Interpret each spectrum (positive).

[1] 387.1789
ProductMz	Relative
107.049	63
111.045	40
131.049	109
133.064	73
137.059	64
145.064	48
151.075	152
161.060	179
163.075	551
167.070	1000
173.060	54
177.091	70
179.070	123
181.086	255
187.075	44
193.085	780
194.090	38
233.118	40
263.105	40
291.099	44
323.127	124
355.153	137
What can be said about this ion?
The ion is C22H27O6+. (p = 0.95). It comes off at 457 s.
Structure candidates for C22H28O7 [M+H-H2O]+, most likely first: COCC=Cc1ccc(OC(CO)Cc2cc(OC)c(O)c(OC)c2)c(OC)c1 (in silico) 12% | COCC=Cc1ccc(OC(COC)C(O)c2ccc(O)c(OC)c2)c(OC)c1 8% | none of these 80%
Fragment ions: 107.049: C7H7O+ | 111.045: C6H7O2+ | 131.049: C9H7O+ | 133.064: C9H9O+ | 137.059: C8H9O2+ | 145.064: C10H9O+ | 151.075: C9H11O2+ | 161.060: C10H9O2+ | 163.075: C10H11O2+ | 167.070: C9H11O3+ | 173.060: C11H9O2+ | 177.091: C11H13O2+ | 179.070: C10H11O3+ | 181.086: C10H13O3+ | 187.075: C12H11O2+ | 193.085: C11H13O3+ | 233.118: C14H17O3+ | 323.127: C20H19O4+ | 355.153: C21H23O5+

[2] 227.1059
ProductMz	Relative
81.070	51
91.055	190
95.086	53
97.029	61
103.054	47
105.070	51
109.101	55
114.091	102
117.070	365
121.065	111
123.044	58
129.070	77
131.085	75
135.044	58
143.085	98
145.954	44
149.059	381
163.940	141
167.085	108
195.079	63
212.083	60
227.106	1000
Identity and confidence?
The ion is C15H15O2+. (p = 1.00). It comes off at 561 s.
Fragment ions: 81.070: C6H9+ | 91.055: C7H7+ | 95.086: C7H11+ | 97.029: C5H5O2+ | 103.054: C8H7+ | 105.070: C8H9+ | 117.070: C9H9+ | 121.065: C8H9O+ | 123.044: C7H7O2+ | 129.070: C10H9+ | 131.085: C10H11+ | 135.044: C8H7O2+ | 143.085: C11H11+ | 149.059: C9H9O2+ | 167.085: C13H11+ | 195.079: C14H11O+ | 212.083: C14H12O2+• | 227.106: precursor

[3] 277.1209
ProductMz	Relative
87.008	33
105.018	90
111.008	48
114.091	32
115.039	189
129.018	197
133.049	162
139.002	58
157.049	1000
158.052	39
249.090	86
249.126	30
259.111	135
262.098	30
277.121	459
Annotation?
Best formula C11H20N2O4S as [M+H]+; not identified further. It comes off at 505 s.
Fragment ions: 105.018: C3H5O4+ | 111.008: C5H3O3+ | 115.039: C5H7O3+ | 129.018: C5H5O4+ | 133.049: C5H9O4+ | 157.049: C7H9O4+ | 249.090: C9H17N2O4S+ | 259.111: C11H19N2O3S+ | 277.121: precursor

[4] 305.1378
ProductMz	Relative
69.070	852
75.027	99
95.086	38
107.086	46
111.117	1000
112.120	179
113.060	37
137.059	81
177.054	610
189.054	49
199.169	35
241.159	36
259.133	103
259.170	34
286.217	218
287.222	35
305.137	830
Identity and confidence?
Ion C17H21O5+, likely [M+H]+ of C17H20O5; structure open. (p = 0.93). It comes off at 494 s.
Structure candidates for C17H20O5 [M+H]+, most likely first: CC1(C(=O)O)CCCC2(C)c3ccc(O)c(O)c3C(=O)CC12 (in silico) 13% | none of these 87%
Fragment ions: 69.070: C5H9+ | 107.086: C8H11+ | 111.117: C8H15+ | 137.059: C8H9O2+ | 177.054: C10H9O3+ | 189.054: C11H9O3+ | 259.133: C16H19O3+ | 305.137: precursor

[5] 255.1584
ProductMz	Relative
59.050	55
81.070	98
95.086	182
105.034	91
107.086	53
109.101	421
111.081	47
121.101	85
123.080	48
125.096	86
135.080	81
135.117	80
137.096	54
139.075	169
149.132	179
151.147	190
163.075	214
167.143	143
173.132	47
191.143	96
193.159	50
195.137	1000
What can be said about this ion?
The ion is C14H23O4+. (p = 0.99). It comes off at 525 s.
Fragment ions: 59.050: C3H7O+ | 81.070: C6H9+ | 95.086: C7H11+ | 105.034: C7H5O+ | 107.086: C8H11+ | 109.101: C8H13+ | 111.081: C7H11O+ | 121.101: C9H13+ | 123.080: C8H11O+ | 125.096: C8H13O+ | 135.080: C9H11O+ | 135.117: C10H15+ | 137.096: C9H13O+ | 139.075: C8H11O2+ | 149.132: C11H17+ | 151.147: C11H19+ | 167.143: C11H19O+ | 173.132: C13H17+ | 191.143: C13H19O+ | 193.159: C13H21O+ | 195.137: C12H19O2+

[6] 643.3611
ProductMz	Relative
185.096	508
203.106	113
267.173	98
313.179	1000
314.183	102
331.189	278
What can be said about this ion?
The ion is C40H51O7+. This ion alone may not settle the call. (p = 0.94). It comes off at 516 s.
Fragment ions: 185.096: C13H13O+ | 203.106: C13H15O2+ | 267.173: C19H23O+ | 313.179: C20H25O3+ | 331.189: C20H27O4+

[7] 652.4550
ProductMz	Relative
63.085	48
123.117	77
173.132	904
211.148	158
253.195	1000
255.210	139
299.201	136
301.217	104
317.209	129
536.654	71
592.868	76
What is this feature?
Ion C40H62NO6+, likely [M+NH4]+ of C40H58O6; structure open. (p = 0.97). It comes off at 699 s.
Fragment ions: 123.117: C9H15+ | 173.132: C13H17+ | 211.148: C16H19+ | 253.195: C19H25+ | 255.210: C19H27+ | 299.201: C20H27O2+ | 301.217: C20H29O2+ | 317.209: C20H29O3+

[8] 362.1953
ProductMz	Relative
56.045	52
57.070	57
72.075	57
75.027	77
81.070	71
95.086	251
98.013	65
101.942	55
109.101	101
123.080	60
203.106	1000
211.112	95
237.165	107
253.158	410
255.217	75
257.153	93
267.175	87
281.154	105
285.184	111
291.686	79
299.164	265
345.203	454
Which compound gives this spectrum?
Ion C20H28NO5+, likely [M+NH4]+ of C20H24O5; structure open. (p = 0.96). It comes off at 553 s.
Fragment ions: 57.070: C4H9+ | 81.070: C6H9+ | 95.086: C7H11+ | 109.101: C8H13+ | 123.080: C8H11O+ | 203.106: C13H15O2+ | 211.112: C15H15O+ | 237.165: C18H21+ | 253.158: C18H21O+ | 257.153: C17H21O2+ | 267.175: C19H23O+ | 281.154: C19H21O2+ | 285.184: C19H25O2+ | 299.164: C19H23O3+

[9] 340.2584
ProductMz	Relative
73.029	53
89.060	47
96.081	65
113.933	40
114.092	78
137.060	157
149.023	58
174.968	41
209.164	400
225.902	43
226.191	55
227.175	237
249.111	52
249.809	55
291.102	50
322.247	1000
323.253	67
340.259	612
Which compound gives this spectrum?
Ion C18H34N3O3+, likely [M+H]+ of C18H33N3O3; structure open. (p = 0.85). It comes off at 447 s.
Structure candidates, most likely first: O=C1CCCCCNC(=O)CCCCCNC(=O)CCCCCN1 as [M+H]+ 44% | 5-[4,6-bis(5-hydroxypentyl)-1,3,5-triazin-2-yl]pentan-1-ol, OCCCCCc1nc(CCCCCO)nc(CCCCCO)n1 as [M+H]+ 4% | 6-[6-(6-aminohexanoylamino)hexanoylamino]hexanoic acid, NCCCCCC(=O)NCCCCCC(=O)NCCCCCC(=O)O as [M+H-H2O]+ 3% | none of these 49%
Fragment ions: 73.029: C3H5O2+ | 96.081: C6H10N+ | 114.092: C6H12NO+ | 137.060: C8H9O2+ | 149.023: C8H5O3+ | 209.164: C12H21N2O+ | 226.191: C12H24N3O+ | 227.175: C12H23N2O2+ | 322.247: C18H32N3O2+ | 340.259: precursor

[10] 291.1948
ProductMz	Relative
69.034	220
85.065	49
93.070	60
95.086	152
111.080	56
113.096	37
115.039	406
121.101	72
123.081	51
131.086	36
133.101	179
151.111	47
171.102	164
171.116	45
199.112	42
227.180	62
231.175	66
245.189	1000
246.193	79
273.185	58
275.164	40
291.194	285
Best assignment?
The ion is C18H27O3+. (p = 1.00). It comes off at 561 s.
Fragment ions: 69.034: C4H5O+ | 85.065: C5H9O+ | 93.070: C7H9+ | 95.086: C7H11+ | 111.080: C7H11O+ | 115.039: C5H7O3+ | 121.101: C9H13+ | 123.081: C8H11O+ | 133.101: C10H13+ | 151.111: C10H15O+ | 171.102: C9H15O3+ | 227.180: C17H23+ | 231.175: C16H23O+ | 245.189: C17H25O+ | 273.185: C18H25O2+ | 291.194: precursor

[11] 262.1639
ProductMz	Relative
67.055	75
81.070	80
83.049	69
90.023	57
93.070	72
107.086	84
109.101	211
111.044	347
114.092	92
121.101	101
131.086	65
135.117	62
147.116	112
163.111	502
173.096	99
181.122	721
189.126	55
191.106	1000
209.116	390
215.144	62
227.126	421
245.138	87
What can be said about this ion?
The ion is C12H24NO5+. (p = 1.00). It comes off at 486 s.
Fragment ions: 67.055: C5H7+ | 81.070: C6H9+ | 83.049: C5H7O+ | 93.070: C7H9+ | 107.086: C8H11+ | 109.101: C8H13+ | 111.044: C6H7O2+ | 121.101: C9H13+ | 131.086: C10H11+ | 135.117: C10H15+ | 147.116: C11H15+ | 163.111: C11H15O+ | 173.096: C12H13O+ | 181.122: C11H17O2+ | 191.106: C12H15O2+ | 209.116: C12H17O3+ | 245.138: C12H21O5+

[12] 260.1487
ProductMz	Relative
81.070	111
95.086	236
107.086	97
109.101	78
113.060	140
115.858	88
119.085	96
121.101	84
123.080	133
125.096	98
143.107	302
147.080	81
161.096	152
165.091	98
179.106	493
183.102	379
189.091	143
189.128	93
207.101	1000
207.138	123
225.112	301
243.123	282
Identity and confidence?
The ion is C12H22NO5+. (p = 1.00). It comes off at 464 s.
Fragment ions: 81.070: C6H9+ | 95.086: C7H11+ | 107.086: C8H11+ | 109.101: C8H13+ | 113.060: C6H9O2+ | 119.085: C9H11+ | 121.101: C9H13+ | 123.080: C8H11O+ | 125.096: C8H13O+ | 143.107: C8H15O2+ | 147.080: C10H11O+ | 161.096: C11H13O+ | 165.091: C10H13O2+ | 179.106: C11H15O2+ | 183.102: C10H15O3+ | 189.091: C12H13O2+ | 207.101: C12H15O3+ | 225.112: C12H17O4+ | 243.123: C12H19O5+

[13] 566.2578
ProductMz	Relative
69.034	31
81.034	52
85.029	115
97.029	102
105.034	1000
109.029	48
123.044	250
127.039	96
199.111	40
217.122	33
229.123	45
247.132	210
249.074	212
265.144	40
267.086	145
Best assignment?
Ion C28H40NO11+, likely [M+NH4]+ of C28H36O11; structure open. (p = 0.99). It comes off at 477 s.
Fragment ions: 81.034: C5H5O+ | 85.029: C4H5O2+ | 97.029: C5H5O2+ | 105.034: C7H5O+ | 109.029: C6H5O2+ | 123.044: C7H7O2+ | 127.039: C6H7O3+ | 229.123: C15H17O2+ | 247.132: C15H19O3+ | 265.144: C15H21O4+ | 267.086: C13H15O6+

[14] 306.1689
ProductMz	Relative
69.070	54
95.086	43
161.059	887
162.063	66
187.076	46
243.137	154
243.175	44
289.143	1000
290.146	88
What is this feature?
Ion C17H24NO4+, likely [M+NH4]+ of C17H20O4; structure open. (p = 1.00). It comes off at 513 s.
Structure candidates for C17H20O4 [M+NH4]+, most likely first: CC1(C(=O)O)CCCC2(C)c3ccc(O)cc3C(=O)CC12 49% | none of these 51%
Fragment ions: 69.070: C5H9+ | 95.086: C7H11+ | 161.059: C10H9O2+ | 187.076: C12H11O2+ | 243.137: C16H19O2+ | 289.143: C17H21O4+

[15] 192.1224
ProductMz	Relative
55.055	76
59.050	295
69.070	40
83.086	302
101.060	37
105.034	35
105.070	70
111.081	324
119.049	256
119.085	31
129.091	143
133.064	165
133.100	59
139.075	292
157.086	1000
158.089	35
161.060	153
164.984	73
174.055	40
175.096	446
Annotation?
Ion C8H18NO4+, likely [M+NH4]+ of C8H14O4; structure open. (p = 0.99). It comes off at 464 s.
Fragment ions: 55.055: C4H7+ | 59.050: C3H7O+ | 83.086: C6H11+ | 111.081: C7H11O+ | 129.091: C7H13O2+ | 139.075: C8H11O2+ | 157.086: C8H13O3+ | 175.096: C8H15O4+

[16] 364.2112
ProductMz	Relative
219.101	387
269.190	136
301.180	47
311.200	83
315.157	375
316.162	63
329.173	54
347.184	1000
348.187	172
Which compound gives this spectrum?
Ion C20H30NO5+, likely [M+NH4]+ of C20H26O5; structure open. (p = 0.99). It comes off at 525 s.
Structure candidates for C20H26O5 [M+NH4]+, most likely first: COC(=O)C1(C)CCCC2(C)c3cc(OC)c(C(=O)O)cc3CCC12 7% | COC(=O)c1cc(O)cc2c1CCC1C(C)(C(=O)OC)CCCC21C 6% | none of these 87%
Fragment ions: 219.101: C13H15O3+ | 269.190: C19H25O+ | 301.180: C19H25O3+ | 315.157: C19H23O4+ | 329.173: C20H25O4+ | 347.184: C20H27O5+

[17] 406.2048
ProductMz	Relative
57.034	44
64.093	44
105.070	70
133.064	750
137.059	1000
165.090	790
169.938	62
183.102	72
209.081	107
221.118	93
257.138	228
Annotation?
Ion C18H32NO9+, likely [M+NH4]+ of C18H28O9; structure open. (p = 0.99). It comes off at 426 s.
Structure candidates for C18H28O9 [M+NH4]+, most likely first: COc1cc(CCCO)ccc1OC(CO)COC1OCC(O)C(O)C1O 48% | none of these 52%
Fragment ions: 57.034: C3H5O+ | 105.070: C8H9+ | 133.064: C9H9O+ | 137.059: C8H9O2+ | 165.090: C10H13O2+ | 183.102: C10H15O3+ | 209.081: C11H13O4+ | 221.118: C13H17O3+ | 257.138: C13H21O5+

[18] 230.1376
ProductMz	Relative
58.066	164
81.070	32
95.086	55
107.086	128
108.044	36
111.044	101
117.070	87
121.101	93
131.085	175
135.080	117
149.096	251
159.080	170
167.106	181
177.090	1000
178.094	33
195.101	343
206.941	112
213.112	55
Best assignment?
The ion is C11H20NO4+. (p = 1.00). It comes off at 484 s.
Fragment ions: 95.086: C7H11+ | 107.086: C8H11+ | 111.044: C6H7O2+ | 117.070: C9H9+ | 121.101: C9H13+ | 131.085: C10H11+ | 135.080: C9H11O+ | 149.096: C10H13O+ | 159.080: C11H11O+ | 167.106: C10H15O2+ | 177.090: C11H13O2+ | 195.101: C11H15O3+ | 213.112: C11H17O4+

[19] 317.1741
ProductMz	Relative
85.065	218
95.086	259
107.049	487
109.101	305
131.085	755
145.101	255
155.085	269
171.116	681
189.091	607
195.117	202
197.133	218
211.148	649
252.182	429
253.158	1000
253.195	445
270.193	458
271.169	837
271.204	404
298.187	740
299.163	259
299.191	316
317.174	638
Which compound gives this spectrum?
Ion C19H25O4+, likely [M+H]+ of C19H24O4; structure open. (p = 0.97). It comes off at 510 s.
Fragment ions: 85.065: C5H9O+ | 95.086: C7H11+ | 107.049: C7H7O+ | 109.101: C8H13+ | 131.085: C10H11+ | 145.101: C11H13+ | 155.085: C12H11+ | 171.116: C13H15+ | 189.091: C12H13O2+ | 195.117: C15H15+ | 197.133: C15H17+ | 211.148: C16H19+ | 253.158: C18H21O+ | 271.169: C18H23O2+ | 299.163: C19H23O3+ | 317.174: precursor

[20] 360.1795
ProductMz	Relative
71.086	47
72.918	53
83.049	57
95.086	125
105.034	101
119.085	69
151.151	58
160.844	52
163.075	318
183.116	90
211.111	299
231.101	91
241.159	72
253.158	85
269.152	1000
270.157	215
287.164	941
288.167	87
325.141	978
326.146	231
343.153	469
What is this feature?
Ion C20H26NO5+, likely [M+NH4]+ of C20H22O5; structure open. (p = 0.97). It comes off at 536 s.
Fragment ions: 71.086: C5H11+ | 83.049: C5H7O+ | 95.086: C7H11+ | 105.034: C7H5O+ | 119.085: C9H11+ | 163.075: C10H11O2+ | 183.116: C14H15+ | 211.111: C15H15O+ | 231.101: C14H15O3+ | 241.159: C17H21O+ | 253.158: C18H21O+ | 269.152: C18H21O2+ | 287.164: C18H23O3+ | 325.141: C20H21O4+ | 343.153: C20H23O5+

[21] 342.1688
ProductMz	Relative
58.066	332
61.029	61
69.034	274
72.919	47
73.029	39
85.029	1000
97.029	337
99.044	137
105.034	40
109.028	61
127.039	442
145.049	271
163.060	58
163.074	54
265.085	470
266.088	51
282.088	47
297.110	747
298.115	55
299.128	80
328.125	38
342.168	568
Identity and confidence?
Precursor ion composition C20H24NO4+; no structure assigned. It comes off at 98 s.
Fragment ions: 58.066: C3H8N+ | 61.029: C2H5O2+ | 69.034: C4H5O+ | 85.029: C4H5O2+ | 97.029: C5H5O2+ | 99.044: C5H7O2+ | 109.028: C6H5O2+ | 127.039: C6H7O3+ | 145.049: C6H9O4+ | 163.074: C10H11O2+ | 265.085: C17H13O3+ | 297.110: C18H17O4+ | 299.128: C18H19O4+ | 342.168: precursor

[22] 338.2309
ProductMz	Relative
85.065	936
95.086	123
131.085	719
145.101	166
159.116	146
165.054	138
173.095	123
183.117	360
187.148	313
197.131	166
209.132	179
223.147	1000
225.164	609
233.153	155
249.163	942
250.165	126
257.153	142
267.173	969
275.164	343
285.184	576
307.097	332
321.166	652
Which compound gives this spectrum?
Ion C19H32NO4+, likely [M+NH4]+ of C19H28O4; structure open. (p = 0.92). It comes off at 500 s.
Structure candidates for C19H28O4 [M+NH4]+, most likely first: Monacolin J, CC1C=C2C=CC(C)C(CCC3CC(O)CC(=O)O3)C2C(O)C1 8% | CC12CCC(O)CC1=CC(O)C1C2CCC2(C)C(=O)CC(O)C12 7% | CC12CC(O)C3C(C(O)C=C4CC(O)CCC43C)C1CCC2=O 6% | none of these 79%
Fragment ions: 85.065: C5H9O+ | 95.086: C7H11+ | 131.085: C10H11+ | 145.101: C11H13+ | 159.116: C12H15+ | 165.054: C9H9O3+ | 173.095: C12H13O+ | 183.117: C14H15+ | 187.148: C14H19+ | 209.132: C16H17+ | 223.147: C17H19+ | 225.164: C17H21+ | 233.153: C15H21O2+ | 249.163: C19H21+ | 257.153: C17H21O2+ | 267.173: C19H23O+ | 275.164: C17H23O3+ | 285.184: C19H25O2+

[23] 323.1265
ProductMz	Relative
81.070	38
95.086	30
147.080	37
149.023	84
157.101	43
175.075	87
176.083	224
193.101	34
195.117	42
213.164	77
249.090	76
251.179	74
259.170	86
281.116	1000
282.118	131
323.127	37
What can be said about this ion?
The ion is C20H19O4+. (p = 1.00). It comes off at 511 s.
Structure candidates for C20H20O5 [M+H-H2O]+, most likely first: COc1cc2cc(c1OC)Oc1ccc(cc1)CCC(=O)OCC=C2 (in silico) 5% | COc1cc2cc(c1O)Oc1ccc(cc1)CCC(O)=CC(=O)CC2 4% | COc1c(O)cc2cc1Oc1ccc(cc1)CCC(=O)CC(O)C=C2 (in silico) 3% | none of these 88%
Fragment ions: 149.023: C8H5O3+ | 157.101: C12H13+ | 175.075: C11H11O2+ | 176.083: C11H12O2+• | 195.117: C15H15+ | 249.090: C17H13O2+ | 281.116: C18H17O3+ | 323.127: precursor

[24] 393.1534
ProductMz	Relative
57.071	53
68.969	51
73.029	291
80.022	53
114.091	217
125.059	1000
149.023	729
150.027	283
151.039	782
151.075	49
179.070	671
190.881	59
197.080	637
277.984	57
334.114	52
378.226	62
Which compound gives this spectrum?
The ion is C20H25O8+. (p = 1.00). It comes off at 445 s.
Fragment ions: 57.071: C4H9+ | 73.029: C3H5O2+ | 125.059: C7H9O2+ | 149.023: C8H5O3+ | 151.039: C8H7O3+ | 151.075: C9H11O2+ | 179.070: C10H11O3+ | 197.080: C10H13O4+

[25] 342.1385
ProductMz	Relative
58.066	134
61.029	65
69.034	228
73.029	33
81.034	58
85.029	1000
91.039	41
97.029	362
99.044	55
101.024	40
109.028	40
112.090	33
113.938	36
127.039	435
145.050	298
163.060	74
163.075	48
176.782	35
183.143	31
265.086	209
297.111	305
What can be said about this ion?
Ion C12H24NO10+, likely [M+NH4]+ of C12H20O10; structure open. (p = 0.94). It comes off at 101 s.
Structure candidates for C12H20O10 [M+NH4]+, most likely first: bis-fructose 2',1:2,1'-dianhydride, OCC1OC2(COC3(CO2)OC(CO)C(O)C3O)C(O)C1O 11% | OCC1OC(O)C(O)C(O)C1OC1OC2COC(C2O)C1O 10% | OCC1OC2OCC3(OCC(O)C(O)C3O)OC2C(O)C1O 10% | OCC1OC2OC3C(OC(CO)C(O)C3O)OC2C(O)C1O 10% | OCC1OC2OCC3(OC(CO)C(O)C3O)OC2C(O)C1O 9% | none of these 50%
Fragment ions: 61.029: C2H5O2+ | 69.034: C4H5O+ | 81.034: C5H5O+ | 85.029: C4H5O2+ | 91.039: C3H7O3+ | 97.029: C5H5O2+ | 99.044: C5H7O2+ | 109.028: C6H5O2+ | 127.039: C6H7O3+ | 145.050: C6H9O4+ | 163.060: C6H11O5+ | 163.075: C10H11O2+

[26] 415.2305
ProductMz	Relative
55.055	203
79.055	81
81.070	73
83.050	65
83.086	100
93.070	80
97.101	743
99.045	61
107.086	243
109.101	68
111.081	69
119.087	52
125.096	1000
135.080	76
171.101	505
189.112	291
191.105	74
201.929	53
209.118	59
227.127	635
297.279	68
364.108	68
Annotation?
The ion is C21H35O8+. (p = 0.96). It comes off at 508 s.
Fragment ions: 55.055: C4H7+ | 79.055: C6H7+ | 81.070: C6H9+ | 83.050: C5H7O+ | 83.086: C6H11+ | 93.070: C7H9+ | 97.101: C7H13+ | 99.045: C5H7O2+ | 107.086: C8H11+ | 109.101: C8H13+ | 111.081: C7H11O+ | 125.096: C8H13O+ | 135.080: C9H11O+ | 171.101: C9H15O3+ | 189.112: C9H17O4+ | 209.118: C12H17O3+ | 227.127: C12H19O4+

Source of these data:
Organisms in the study include: Bacteria, Fungi
MS platform: Q Exactive Plus
Study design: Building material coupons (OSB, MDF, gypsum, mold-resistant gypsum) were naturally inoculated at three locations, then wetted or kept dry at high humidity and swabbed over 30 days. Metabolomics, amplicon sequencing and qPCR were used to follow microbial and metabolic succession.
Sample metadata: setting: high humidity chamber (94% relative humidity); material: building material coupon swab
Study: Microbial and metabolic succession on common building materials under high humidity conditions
Keywords: metabolomics, built environment
